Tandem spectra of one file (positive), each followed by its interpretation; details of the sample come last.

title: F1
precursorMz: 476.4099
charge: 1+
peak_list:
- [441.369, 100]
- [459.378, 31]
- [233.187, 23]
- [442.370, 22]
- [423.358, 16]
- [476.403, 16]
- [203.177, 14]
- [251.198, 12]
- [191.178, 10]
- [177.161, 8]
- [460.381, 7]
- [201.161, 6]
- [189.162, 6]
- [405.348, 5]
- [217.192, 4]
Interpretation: Likely formula C30H50O3 ([M+NH4]+, ion C30H54NO3+). Confidence 0.99. RT 10.3 min.
Assigned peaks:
  201.161 C15H21+
  233.187 C16H25O+
  251.198 C16H27O2+
  405.348 C30H45+ loss of H9NO3
  423.358 C30H47O+ loss of 2 H2O + NH3
  441.369 C30H49O2+ loss of H2O + NH3
  459.378 C30H51O3+ loss of NH3

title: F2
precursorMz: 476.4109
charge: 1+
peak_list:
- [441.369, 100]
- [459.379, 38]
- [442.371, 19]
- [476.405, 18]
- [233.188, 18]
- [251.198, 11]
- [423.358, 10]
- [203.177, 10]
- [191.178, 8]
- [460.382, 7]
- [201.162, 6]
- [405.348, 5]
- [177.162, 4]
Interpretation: Likely formula C30H50O3 ([M+NH4]+, ion C30H54NO3+). Confidence 0.98. RT 10.3 min.
Assigned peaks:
  201.162 C15H21+
  233.188 C16H25O+
  251.198 C16H27O2+
  405.348 C30H45+ loss of H9NO3
  423.358 C30H47O+ loss of 2 H2O + NH3
  441.369 C30H49O2+ loss of H2O + NH3
  459.379 C30H51O3+ loss of NH3
  476.405 precursor

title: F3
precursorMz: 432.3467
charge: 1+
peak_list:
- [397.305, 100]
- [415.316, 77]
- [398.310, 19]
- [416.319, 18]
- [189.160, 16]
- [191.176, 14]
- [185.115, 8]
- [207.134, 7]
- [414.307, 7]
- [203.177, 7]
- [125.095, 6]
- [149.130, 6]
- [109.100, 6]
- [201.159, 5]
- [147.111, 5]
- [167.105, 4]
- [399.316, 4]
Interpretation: Likely formula C27H42O3 ([M+NH4]+, ion C27H46NO3+). Likely class: Steroids and steroid derivatives. Confidence 0.97. RT 10.3 min.
Assigned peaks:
  109.100 C8H13+
  125.095 C8H13O+
  167.105 C10H15O2+
  185.115 C10H17O3+
  397.305 C27H41O2+ loss of H2O + NH3
  415.316 C27H43O3+ loss of NH3

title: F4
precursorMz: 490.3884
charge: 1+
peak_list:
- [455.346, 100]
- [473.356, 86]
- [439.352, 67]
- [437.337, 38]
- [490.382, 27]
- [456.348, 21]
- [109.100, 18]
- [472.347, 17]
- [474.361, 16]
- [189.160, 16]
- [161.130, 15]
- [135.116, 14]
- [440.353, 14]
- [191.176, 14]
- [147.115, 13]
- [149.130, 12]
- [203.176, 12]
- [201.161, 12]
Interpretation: Likely formula C30H48O4 ([M+NH4]+, ion C30H52NO4+). Confidence 0.97. RT 10.3 min.
Assigned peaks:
  109.100 C8H13+
  135.116 C10H15+
  147.115 C11H15+
  437.337 C30H45O2+ loss of 2 H2O + NH3
  455.346 C30H47O3+ loss of H2O + NH3
  473.356 C30H49O4+ loss of NH3
  490.382 precursor

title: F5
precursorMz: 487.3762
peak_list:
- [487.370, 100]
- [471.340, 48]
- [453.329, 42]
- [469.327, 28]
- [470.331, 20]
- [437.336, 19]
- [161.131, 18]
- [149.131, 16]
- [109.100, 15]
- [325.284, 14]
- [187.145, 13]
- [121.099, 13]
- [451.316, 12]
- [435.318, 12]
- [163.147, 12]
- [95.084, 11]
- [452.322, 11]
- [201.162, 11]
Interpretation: Not annotated. RT 10.4 min.

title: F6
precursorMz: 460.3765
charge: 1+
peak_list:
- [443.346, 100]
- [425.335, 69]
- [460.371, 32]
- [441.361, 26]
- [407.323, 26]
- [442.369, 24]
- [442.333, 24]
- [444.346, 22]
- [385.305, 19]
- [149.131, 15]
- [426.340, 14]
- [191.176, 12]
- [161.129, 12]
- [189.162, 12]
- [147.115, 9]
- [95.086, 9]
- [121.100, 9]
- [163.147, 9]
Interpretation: Ion formula C29H50NO3+; adduct and structure open. Confidence 1.00. RT 10.5 min.
Assigned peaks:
  95.086 C7H11+
  163.147 C12H19+
  442.369 C29H48NO2+ loss of H2O
  443.346 C29H47O3+ loss of NH3
  444.346 C28H46NO3+ loss of CH4

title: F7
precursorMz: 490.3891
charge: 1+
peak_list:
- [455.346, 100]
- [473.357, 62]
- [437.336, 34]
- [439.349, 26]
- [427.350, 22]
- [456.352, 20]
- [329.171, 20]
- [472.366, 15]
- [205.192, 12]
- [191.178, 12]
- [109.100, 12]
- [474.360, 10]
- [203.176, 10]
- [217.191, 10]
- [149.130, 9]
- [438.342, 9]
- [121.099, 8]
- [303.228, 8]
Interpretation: Likely formula C30H48O4 ([M+NH4]+, ion C30H52NO4+). Confidence 0.95. RT 10.6 min.
Assigned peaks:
  109.100 C8H13+
  303.228 C20H31O2+
  437.336 C30H45O2+ loss of 2 H2O + NH3
  455.346 C30H47O3+ loss of H2O + NH3
  473.357 C30H49O4+ loss of NH3

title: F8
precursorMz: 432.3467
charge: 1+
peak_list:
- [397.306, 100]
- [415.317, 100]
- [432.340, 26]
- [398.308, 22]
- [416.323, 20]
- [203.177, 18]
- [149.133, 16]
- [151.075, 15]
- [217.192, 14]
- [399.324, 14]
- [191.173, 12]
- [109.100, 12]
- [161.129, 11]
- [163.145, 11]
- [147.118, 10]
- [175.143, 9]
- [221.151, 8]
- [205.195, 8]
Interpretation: Likely formula C27H42O3 ([M+NH4]+, ion C27H46NO3+). Confidence 0.94. RT 10.7 min.
Assigned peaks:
  109.100 C8H13+
  147.118 C11H15+
  151.075 C9H11O2+
  221.151 C14H21O2+
  397.306 C27H41O2+ loss of H2O + NH3
  415.317 C27H43O3+ loss of NH3

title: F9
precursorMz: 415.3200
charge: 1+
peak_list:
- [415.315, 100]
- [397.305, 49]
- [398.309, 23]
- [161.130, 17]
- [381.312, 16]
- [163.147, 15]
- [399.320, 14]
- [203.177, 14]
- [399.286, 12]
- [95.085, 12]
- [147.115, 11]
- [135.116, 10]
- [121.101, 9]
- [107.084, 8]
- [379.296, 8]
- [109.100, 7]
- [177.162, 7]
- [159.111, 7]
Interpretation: Ion formula C27H43O3+; adduct and structure open. Likely class: Steroids and steroid derivatives. Confidence 0.94. RT 10.7 min.
Assigned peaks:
  95.085 C7H11+
  107.084 C8H11+
  109.100 C8H13+
  135.116 C10H15+
  147.115 C11H15+
  163.147 C12H19+
  379.296 C27H39O+ loss of 2 H2O
  397.305 C27H41O2+ loss of H2O
  399.286 C26H39O3+ loss of CH4

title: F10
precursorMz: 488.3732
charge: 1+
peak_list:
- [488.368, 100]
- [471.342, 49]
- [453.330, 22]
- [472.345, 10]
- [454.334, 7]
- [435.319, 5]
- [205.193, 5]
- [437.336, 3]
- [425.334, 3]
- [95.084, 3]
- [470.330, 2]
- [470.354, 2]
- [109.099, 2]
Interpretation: Likely formula C30H46O4 ([M+NH4]+, ion C30H50NO4+). Confidence 0.96. RT 10.7 min.
Assigned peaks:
  95.084 C7H11+
  471.342 C30H47O4+ loss of NH3
  488.368 precursor

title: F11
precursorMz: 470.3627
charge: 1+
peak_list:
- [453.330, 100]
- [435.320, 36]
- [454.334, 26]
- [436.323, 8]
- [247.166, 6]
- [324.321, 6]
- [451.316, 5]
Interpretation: Likely formula C30H44O3 ([M+NH4]+, ion C30H48NO3+). Confidence 0.97. RT 10.9 min.
Assigned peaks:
  247.166 C16H23O2+
  435.320 C30H43O2+ loss of H2O + NH3
  453.330 C30H45O3+ loss of NH3

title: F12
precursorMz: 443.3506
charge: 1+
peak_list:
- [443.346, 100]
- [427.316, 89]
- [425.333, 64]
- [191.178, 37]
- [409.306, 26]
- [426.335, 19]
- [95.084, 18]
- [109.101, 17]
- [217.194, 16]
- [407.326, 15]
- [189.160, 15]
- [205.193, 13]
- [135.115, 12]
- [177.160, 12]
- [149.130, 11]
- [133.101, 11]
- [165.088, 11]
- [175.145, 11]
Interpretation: Likely formula C29H46O3 ([M+H]+, ion C29H47O3+). Confidence 0.93. RT 10.9 min.
Assigned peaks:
  95.084 C7H11+
  109.101 C8H13+
  135.115 C10H15+
  407.326 C29H43O+ loss of 2 H2O
  409.306 C28H41O2+ loss of CH6O
  427.316 C28H43O3+ loss of CH4
  443.346 precursor

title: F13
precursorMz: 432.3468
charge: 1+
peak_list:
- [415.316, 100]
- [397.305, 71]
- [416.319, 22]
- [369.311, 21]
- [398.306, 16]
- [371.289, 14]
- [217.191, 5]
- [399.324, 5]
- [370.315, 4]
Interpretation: Best ion formula, uncertain: C27H46NO3+. Another ion of the same compound would help confirm this. Confidence 0.84. RT 11.0 min.
Assigned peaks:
  369.311 C26H41O+ loss of CH5NO2
  371.289 C25H39O2+ loss of C2H7NO
  397.305 C27H41O2+ loss of H2O + NH3
  415.316 C27H43O3+ loss of NH3

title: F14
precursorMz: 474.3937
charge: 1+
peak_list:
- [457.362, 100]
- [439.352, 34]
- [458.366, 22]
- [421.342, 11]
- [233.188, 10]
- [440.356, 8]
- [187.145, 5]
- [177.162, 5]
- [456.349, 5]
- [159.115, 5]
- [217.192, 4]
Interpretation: Likely formula C30H48O3 ([M+NH4]+, ion C30H52NO3+). Confidence 0.96. RT 11.0 min.
Assigned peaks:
  159.115 C12H15+
  233.188 C16H25O+
  421.342 C30H45O+ loss of 2 H2O + NH3
  439.352 C30H47O2+ loss of H2O + NH3
  457.362 C30H49O3+ loss of NH3

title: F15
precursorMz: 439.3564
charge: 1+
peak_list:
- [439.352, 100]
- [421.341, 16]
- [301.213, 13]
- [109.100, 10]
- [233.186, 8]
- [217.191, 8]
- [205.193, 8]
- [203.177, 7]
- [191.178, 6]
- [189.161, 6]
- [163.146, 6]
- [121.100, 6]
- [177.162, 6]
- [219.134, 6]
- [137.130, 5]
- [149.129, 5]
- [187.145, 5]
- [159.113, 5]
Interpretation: Ion formula C30H47O2+; adduct and structure open. Likely class: Prenol lipids. Confidence 0.99. RT 11.1 min.
Assigned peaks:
  109.100 C8H13+
  301.213 C20H29O2+
  421.341 C30H45O+ loss of H2O
  439.352 precursor

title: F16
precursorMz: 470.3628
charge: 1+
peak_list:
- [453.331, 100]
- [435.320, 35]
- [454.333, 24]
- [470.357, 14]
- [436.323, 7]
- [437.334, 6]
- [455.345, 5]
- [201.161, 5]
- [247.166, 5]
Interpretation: Likely formula C30H44O3 ([M+NH4]+, ion C30H48NO3+). Confidence 0.97. RT 11.1 min.
Assigned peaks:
  247.166 C16H23O2+
  435.320 C30H43O2+ loss of H2O + NH3
  453.331 C30H45O3+ loss of NH3
  470.357 precursor

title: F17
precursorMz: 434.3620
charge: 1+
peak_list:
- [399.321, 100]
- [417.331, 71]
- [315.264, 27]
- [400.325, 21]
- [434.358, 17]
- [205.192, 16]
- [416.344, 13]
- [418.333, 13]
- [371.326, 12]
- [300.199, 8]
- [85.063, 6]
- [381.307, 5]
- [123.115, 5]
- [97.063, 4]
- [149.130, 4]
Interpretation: Likely formula C27H44O3 ([M+NH4]+, ion C27H48NO3+). Confidence 0.96. RT 11.2 min.
Assigned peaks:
  85.063 C5H9O+
  97.063 C6H9O+
  123.115 C9H15+
  371.326 C26H43O+ loss of CH5NO2
  399.321 C27H43O2+ loss of H2O + NH3
  417.331 C27H45O3+ loss of NH3
  434.358 precursor

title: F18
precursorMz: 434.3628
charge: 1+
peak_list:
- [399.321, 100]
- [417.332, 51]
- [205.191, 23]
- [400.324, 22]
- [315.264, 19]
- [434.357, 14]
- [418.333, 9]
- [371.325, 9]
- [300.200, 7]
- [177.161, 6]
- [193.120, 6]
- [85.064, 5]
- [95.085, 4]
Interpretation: Likely formula C27H44O3 ([M+NH4]+, ion C27H48NO3+). Confidence 0.97. RT 11.3 min.
Assigned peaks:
  85.064 C5H9O+
  95.085 C7H11+
  315.264 C22H35O+
  399.321 C27H43O2+ loss of H2O + NH3
  417.332 C27H45O3+ loss of NH3
  434.357 precursor

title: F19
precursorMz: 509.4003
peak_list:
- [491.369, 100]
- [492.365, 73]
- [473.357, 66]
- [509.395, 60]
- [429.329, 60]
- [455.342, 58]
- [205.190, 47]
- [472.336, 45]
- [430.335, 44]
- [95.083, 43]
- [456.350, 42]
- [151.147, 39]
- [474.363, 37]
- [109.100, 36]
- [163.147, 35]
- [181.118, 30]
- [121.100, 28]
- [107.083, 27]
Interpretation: Unassigned. RT 11.5 min.

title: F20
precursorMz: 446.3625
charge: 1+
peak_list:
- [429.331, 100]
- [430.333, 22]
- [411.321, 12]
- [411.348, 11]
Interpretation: Likely formula C28H44O3 ([M+NH4]+, ion C28H48NO3+). Confidence 0.96. RT 11.5 min.
Assigned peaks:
  411.321 C28H43O2+ loss of H2O + NH3
  429.331 C28H45O3+ loss of NH3

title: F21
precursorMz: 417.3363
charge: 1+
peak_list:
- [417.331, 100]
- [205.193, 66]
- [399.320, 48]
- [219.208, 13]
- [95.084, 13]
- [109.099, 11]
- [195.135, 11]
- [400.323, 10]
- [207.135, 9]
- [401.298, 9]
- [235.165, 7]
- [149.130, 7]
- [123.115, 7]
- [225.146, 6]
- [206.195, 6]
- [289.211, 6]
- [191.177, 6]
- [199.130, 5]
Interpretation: Ion formula C27H45O3+; adduct and structure open. Confidence 0.97. RT 11.5 min.
Assigned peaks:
  95.084 C7H11+
  123.115 C9H15+
  219.208 C16H27+
  225.146 C13H21O3+
  399.320 C27H43O2+ loss of H2O
  417.331 precursor

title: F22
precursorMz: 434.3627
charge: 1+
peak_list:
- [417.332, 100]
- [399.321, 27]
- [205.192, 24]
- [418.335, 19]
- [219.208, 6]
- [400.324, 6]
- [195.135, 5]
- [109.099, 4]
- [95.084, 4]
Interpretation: Likely formula C27H44O3 ([M+NH4]+, ion C27H48NO3+). Confidence 0.95. RT 11.5 min.
Assigned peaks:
  95.084 C7H11+
  109.099 C8H13+
  219.208 C16H27+
  399.321 C27H43O2+ loss of H2O + NH3
  417.332 C27H45O3+ loss of NH3

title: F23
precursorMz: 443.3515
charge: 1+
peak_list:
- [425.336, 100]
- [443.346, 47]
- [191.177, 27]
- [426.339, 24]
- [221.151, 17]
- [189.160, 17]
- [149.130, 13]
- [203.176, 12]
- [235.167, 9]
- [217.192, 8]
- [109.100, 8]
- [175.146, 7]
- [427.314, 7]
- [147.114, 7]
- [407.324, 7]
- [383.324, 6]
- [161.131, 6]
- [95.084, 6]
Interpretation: Ion formula C29H47O3+; adduct and structure open. Confidence 1.00. RT 11.5 min.
Assigned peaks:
  95.084 C7H11+
  109.100 C8H13+
  175.146 C13H19+
  221.151 C14H21O2+
  235.167 C15H23O2+
  425.336 C29H45O2+ loss of H2O

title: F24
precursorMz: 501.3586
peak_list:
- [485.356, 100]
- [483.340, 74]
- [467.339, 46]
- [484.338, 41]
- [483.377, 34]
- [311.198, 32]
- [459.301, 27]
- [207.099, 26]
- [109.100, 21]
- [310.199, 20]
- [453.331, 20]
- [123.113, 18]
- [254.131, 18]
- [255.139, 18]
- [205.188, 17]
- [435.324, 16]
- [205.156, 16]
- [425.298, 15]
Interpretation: Unknown. RT 11.5 min.

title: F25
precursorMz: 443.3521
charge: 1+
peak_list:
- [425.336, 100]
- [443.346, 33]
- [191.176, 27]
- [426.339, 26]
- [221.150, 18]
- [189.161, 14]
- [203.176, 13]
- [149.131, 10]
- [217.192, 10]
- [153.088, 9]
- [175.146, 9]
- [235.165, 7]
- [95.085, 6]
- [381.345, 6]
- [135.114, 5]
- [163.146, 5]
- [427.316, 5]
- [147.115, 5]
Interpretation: Ion formula C29H47O3+; adduct and structure open. Confidence 1.00. RT 11.6 min.
Assigned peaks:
  95.085 C7H11+
  147.115 C11H15+
  163.146 C12H19+
  175.146 C13H19+
  425.336 C29H45O2+ loss of H2O
  427.316 C28H43O3+ loss of CH4
  443.346 precursor

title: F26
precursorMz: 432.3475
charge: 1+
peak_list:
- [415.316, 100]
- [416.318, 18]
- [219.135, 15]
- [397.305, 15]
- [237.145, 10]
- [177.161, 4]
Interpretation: Likely formula C27H42O3 ([M+NH4]+, ion C27H46NO3+). Confidence 0.95. RT 12.0 min.
Assigned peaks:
  397.305 C27H41O2+ loss of H2O + NH3
  415.316 C27H43O3+ loss of NH3

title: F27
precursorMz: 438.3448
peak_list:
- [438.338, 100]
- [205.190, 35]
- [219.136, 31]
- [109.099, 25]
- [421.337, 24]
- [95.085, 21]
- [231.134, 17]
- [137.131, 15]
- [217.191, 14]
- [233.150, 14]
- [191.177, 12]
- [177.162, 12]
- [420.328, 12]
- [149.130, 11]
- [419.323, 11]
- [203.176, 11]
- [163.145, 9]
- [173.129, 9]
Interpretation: Not annotated. RT 12.0 min.

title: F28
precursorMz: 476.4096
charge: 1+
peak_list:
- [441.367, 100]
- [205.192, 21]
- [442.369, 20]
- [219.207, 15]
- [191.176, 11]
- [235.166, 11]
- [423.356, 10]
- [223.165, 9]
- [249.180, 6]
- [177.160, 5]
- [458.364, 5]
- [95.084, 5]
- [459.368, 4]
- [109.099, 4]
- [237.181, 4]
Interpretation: Likely formula C30H50O3 ([M+NH4]+, ion C30H54NO3+). Confidence 0.97. RT 12.0 min.
Assigned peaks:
  95.084 C7H11+
  109.099 C8H13+
  235.166 C15H23O2+
  441.367 C30H49O2+ loss of H2O + NH3

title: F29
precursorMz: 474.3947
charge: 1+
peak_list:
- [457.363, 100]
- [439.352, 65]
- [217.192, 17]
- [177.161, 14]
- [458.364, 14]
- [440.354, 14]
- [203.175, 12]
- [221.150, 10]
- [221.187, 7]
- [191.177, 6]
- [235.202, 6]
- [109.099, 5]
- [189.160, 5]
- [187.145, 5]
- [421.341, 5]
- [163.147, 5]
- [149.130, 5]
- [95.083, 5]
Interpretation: Likely formula C30H48O3 ([M+NH4]+, ion C30H52NO3+). Confidence 0.97. RT 12.1 min.
Assigned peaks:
  95.083 C7H11+
  163.147 C12H19+
  221.187 C15H25O+
  421.341 C30H45O+ loss of 2 H2O + NH3
  439.352 C30H47O2+ loss of H2O + NH3
  457.363 C30H49O3+ loss of NH3

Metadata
Source: Euphorbia platyclada
Instrument: Maxis II q-TOF
Preparation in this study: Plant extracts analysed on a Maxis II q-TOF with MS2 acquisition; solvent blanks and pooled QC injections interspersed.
Data set: Various plant parts
